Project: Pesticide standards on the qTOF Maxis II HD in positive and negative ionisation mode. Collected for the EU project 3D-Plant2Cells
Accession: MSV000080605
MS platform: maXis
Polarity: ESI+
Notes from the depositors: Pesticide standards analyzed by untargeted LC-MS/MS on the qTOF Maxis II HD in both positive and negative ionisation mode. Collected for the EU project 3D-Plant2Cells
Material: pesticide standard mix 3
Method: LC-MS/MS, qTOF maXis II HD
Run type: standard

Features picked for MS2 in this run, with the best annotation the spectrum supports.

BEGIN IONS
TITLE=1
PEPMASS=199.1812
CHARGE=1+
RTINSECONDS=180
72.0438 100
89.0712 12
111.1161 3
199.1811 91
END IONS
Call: Putatively Cycluron (C11H22N2O, [M+H]+): CN(C)C(=O)NC1CCCCCCC1 A positional isomer or stereoisomer could give the same spectrum. Class: Organic acids and derivatives > Organic carbonic acids and derivatives.

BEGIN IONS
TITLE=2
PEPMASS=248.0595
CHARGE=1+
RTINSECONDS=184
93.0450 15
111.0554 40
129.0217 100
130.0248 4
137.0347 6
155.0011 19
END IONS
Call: Neutral formula C12H10ClN3O ([M+H]+); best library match Forchlorfenuron, SMILES O=C(Nc1ccccc1)Nc1ccnc(Cl)c1. A positional isomer or stereoisomer could give the same spectrum. Compound class: Organoheterocyclic compounds > Pyridines and derivatives.

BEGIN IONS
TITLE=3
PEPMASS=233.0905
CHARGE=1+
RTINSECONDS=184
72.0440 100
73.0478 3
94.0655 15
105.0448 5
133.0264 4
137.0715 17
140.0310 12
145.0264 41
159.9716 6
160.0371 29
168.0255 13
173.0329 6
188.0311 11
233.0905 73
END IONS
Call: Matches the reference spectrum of Fluometuron. Formula C10H11F3N2O, ion [M+H]+, structure CN(C)C(=O)Nc1cccc(C(F)(F)F)c1.

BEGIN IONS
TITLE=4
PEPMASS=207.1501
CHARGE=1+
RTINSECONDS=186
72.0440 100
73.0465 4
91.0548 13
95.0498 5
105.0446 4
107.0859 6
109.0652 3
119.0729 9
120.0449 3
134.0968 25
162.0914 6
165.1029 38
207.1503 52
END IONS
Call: [M+H]+, C12H18N2O, c1cc(NC(=O)N(C)C)ccc1C(C)C, Isoproturon [level 2]

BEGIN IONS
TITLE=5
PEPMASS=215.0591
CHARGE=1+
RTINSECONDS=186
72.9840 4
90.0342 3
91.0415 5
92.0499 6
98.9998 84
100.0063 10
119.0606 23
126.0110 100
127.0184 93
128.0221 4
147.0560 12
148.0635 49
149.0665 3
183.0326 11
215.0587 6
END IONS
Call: Monolinuron, C9H11ClN2O2, [M+H]+, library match (level 2). SMILES CON(C)C(=O)Nc1ccc(Cl)cc1

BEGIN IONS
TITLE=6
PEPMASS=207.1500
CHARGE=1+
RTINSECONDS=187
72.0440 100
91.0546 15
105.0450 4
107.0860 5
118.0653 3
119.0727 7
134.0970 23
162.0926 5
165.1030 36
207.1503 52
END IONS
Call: [M+H]+ of Isoproturon (C12H18N2O); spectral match. CC(C)c1ccc(NC(=O)N(C)C)cc1

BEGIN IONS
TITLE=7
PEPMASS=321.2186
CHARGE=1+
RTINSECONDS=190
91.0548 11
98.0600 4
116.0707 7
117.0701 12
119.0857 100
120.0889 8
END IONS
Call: Level 2: iprovalicarb | C18H28N2O3 | [M+H]+ | Cc1ccc(C(C)NC(=O)C(NC(=O)OC(C)C)C(C)C)cc1

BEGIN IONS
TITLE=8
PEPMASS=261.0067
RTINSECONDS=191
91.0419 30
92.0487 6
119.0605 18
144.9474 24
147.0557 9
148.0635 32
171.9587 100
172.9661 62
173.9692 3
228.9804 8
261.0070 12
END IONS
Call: Unknown.
